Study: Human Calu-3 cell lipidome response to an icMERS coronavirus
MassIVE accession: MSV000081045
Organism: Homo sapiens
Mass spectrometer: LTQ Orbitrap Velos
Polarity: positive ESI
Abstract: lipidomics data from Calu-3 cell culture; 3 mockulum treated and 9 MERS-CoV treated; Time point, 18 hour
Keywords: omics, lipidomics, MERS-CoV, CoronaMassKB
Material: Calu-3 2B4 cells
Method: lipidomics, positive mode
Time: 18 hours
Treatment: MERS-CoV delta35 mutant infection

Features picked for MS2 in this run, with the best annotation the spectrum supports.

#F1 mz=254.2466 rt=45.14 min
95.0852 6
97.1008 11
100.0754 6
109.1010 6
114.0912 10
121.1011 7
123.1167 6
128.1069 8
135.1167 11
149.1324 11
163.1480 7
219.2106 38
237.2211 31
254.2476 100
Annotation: Fragments: 237.2211 C16H29O+, 219.2106 C16H27+. Likely formula C16H31NO ([M+H]+, ion C16H32NO+). Class: Fatty Acyls.

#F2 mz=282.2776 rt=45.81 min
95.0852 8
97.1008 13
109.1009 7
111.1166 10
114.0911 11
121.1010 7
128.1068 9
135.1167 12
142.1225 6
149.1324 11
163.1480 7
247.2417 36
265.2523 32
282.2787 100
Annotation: Lipid FA 18:1 amide (C18H35NO, [M+H]+), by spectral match. (fatty acid amide)

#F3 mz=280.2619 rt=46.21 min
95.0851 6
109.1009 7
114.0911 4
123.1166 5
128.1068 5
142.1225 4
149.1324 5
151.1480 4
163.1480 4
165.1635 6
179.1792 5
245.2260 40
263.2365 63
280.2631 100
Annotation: The ion is C18H34NO+. Class: Fatty Acyls.

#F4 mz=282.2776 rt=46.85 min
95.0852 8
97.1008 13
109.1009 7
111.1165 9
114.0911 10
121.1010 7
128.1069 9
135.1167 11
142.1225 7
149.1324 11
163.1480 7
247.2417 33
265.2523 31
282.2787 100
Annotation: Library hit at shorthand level: FA 18:1 amide | C18H35NO | [M+H]+. Class: fatty acid amide.

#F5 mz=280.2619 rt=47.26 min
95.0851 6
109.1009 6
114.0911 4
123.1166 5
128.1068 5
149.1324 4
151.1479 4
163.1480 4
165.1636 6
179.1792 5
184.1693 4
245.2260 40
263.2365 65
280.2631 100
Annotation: The ion is C18H34NO+.

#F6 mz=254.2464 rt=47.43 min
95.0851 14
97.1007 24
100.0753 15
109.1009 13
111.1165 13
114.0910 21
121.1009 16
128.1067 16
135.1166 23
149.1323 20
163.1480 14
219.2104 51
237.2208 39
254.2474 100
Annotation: Likely formula C16H31NO ([M+H]+, ion C16H32NO+). Class: Fatty Acyls.

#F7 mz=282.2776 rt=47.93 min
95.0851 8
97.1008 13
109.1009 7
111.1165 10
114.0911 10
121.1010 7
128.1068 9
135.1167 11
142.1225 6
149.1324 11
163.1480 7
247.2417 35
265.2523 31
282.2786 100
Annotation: The precursor loses H3N (ammonia) to 265.2523. Lipid FA 18:1 amide (C18H35NO, [M+H]+), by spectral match. (fatty acid amide)

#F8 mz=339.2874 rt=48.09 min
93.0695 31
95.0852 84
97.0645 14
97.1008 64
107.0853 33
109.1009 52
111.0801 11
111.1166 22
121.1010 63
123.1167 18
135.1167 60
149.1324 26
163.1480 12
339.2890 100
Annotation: Fragments: 121.1010 C9H13+, 97.1008 C7H13+, 95.0852 C7H11+. The ion is C21H39O3+.

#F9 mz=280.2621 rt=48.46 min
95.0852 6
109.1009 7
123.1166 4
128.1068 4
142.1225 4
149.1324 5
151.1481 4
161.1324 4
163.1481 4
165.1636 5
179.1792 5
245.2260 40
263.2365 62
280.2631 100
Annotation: The ion is C18H34NO+. Class: Fatty Acyls.

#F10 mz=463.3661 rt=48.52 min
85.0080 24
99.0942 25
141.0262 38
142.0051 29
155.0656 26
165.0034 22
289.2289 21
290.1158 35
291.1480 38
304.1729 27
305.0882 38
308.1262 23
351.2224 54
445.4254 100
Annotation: No annotation.

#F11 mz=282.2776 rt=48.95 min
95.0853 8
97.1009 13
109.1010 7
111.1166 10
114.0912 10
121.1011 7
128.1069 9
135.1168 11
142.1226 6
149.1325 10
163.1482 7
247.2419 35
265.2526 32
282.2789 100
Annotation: C18H35NO, seen as [M+H]+: FA 18:1 amide. Class: fatty acid amide.

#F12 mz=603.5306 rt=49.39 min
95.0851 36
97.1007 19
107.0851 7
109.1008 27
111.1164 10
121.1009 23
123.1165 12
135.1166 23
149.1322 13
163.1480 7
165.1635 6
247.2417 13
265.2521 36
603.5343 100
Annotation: Fragments: 265.2521 C18H33O+, 109.1008 C8H13+, 95.0851 C7H11+. Likely formula C39H72O5 ([M+H-H2O]+, ion C39H71O4+). Class: Glycerolipids.

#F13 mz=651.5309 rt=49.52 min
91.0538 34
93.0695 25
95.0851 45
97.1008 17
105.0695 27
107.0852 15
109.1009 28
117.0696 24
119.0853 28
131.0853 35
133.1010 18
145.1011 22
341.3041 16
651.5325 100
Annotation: Assigned ions: 131.0853 C10H11+, 119.0853 C9H11+, 109.1009 C8H13+, 105.0695 C8H9+, 95.0851 C7H11+, 91.0538 C7H7+. Likely formula C43H72O5 ([M+H-H2O]+, ion C43H71O4+). Class: Glycerolipids.

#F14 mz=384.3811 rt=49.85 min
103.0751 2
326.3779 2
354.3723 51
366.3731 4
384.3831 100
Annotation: Likely formula C24H49NO2 ([M+H]+, ion C24H50NO2+).

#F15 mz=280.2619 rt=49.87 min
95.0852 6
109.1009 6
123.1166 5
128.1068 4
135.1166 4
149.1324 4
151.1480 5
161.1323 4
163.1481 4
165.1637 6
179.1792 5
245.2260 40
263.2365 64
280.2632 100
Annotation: Fragments: 263.2365 C18H31O+, 245.2260 C18H29+, 109.1009 C8H13+, 95.0852 C7H11+. The ion is C18H34NO+. Class: Fatty Acyls.

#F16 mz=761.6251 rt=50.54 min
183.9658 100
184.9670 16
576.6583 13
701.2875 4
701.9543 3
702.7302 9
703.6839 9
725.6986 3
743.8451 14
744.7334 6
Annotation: No confident match or formula.

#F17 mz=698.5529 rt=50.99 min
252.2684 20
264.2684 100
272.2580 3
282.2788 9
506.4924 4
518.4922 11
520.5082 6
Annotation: Lipid: HexCer 18:1;O2/16:1 (C40H75NO8, [M+H]+).

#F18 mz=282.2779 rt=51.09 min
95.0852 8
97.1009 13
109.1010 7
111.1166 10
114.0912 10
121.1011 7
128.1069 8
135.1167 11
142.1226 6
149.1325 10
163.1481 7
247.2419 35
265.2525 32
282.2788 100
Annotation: C18H35NO, seen as [M+H]+: FA 18:1 amide. Compound class: fatty acid amide.

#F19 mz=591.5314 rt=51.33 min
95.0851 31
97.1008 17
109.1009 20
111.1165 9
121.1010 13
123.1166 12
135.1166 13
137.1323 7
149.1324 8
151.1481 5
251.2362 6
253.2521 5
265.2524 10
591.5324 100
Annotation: Likely formula C38H72O5 ([M+H-H2O]+, ion C38H71O4+). Class: Glycerolipids.

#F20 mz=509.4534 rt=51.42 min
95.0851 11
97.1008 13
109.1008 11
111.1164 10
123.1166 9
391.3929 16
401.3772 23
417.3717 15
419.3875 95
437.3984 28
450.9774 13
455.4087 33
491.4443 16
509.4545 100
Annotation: The ion is C32H61O4+.

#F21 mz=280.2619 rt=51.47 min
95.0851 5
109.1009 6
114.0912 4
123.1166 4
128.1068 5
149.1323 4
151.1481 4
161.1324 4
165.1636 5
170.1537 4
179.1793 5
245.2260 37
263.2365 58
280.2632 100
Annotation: The ion is C18H34NO+.

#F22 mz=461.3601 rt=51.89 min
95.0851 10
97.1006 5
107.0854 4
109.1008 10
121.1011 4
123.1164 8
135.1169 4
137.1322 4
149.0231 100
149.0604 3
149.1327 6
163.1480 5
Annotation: The ion is C29H49O4+. Class: Benzene and substituted derivatives.

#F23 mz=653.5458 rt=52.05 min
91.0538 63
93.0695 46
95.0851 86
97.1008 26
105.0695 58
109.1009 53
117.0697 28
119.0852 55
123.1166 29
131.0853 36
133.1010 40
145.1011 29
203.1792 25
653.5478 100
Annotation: Assigned ions: 119.0852 C9H11+, 109.1009 C8H13+, 105.0695 C8H9+, 95.0851 C7H11+, 93.0695 C7H9+, 91.0538 C7H7+. The ion is C43H73O4+. Class: Glycerolipids.

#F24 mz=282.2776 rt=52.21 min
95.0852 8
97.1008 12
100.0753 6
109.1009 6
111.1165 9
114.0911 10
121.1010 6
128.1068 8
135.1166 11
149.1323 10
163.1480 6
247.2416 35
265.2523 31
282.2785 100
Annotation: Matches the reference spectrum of FA 18:1 amide: C18H35NO, ion [M+H]+. Compound class: fatty acid amide.

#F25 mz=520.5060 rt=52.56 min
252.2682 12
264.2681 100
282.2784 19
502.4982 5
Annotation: [M+H-H2O]+ of Cer 18:1;O2/16:0, C34H67NO3 (rule-based lipid annotation).

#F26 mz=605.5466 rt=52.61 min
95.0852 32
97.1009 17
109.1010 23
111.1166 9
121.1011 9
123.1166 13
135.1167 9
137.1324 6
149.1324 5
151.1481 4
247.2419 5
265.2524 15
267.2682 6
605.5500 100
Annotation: Likely formula C39H74O5 ([M+H-H2O]+, ion C39H73O4+). Class: Glycerolipids.

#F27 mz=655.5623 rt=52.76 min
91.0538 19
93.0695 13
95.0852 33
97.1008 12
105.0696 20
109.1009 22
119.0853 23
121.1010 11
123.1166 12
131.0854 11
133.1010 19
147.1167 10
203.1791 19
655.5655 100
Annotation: Likely formula C43H76O5 ([M+H-H2O]+, ion C43H75O4+). Class: Glycerolipids.

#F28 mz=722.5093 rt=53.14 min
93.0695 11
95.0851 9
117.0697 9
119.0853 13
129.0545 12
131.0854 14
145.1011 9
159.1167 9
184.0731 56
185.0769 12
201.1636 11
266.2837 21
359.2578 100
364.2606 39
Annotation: The ion is C41H73NO7P+. Class: Glycerophospholipids.

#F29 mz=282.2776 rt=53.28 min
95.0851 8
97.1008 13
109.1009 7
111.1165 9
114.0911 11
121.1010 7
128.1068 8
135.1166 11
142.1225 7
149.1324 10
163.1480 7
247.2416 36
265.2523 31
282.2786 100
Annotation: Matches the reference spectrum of FA 18:1 amide: C18H35NO, ion [M+H]+. The chain is known only by its carbons and double bonds. Compound class: fatty acid amide.

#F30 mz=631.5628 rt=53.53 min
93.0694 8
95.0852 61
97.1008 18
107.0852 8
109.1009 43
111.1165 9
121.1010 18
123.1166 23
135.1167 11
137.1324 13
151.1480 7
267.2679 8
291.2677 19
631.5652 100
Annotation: Ion formula probably C41H75O4+.

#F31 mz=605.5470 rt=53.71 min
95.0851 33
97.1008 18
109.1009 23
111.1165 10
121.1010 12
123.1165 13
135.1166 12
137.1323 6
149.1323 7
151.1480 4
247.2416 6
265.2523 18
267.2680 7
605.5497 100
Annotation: The ion is C39H73O4+. Class: Glycerolipids.

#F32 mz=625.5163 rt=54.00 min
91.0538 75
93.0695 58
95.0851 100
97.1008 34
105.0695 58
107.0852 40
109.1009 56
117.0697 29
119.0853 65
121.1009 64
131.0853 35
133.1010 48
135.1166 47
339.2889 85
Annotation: Likely formula C41H70O5 ([M+H-H2O]+, ion C41H69O4+). Class: Glycerolipids.

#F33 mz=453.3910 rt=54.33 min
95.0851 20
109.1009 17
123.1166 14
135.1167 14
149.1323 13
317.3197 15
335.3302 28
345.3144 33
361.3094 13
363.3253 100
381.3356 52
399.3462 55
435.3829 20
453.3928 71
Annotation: The ion is C28H53O4+.
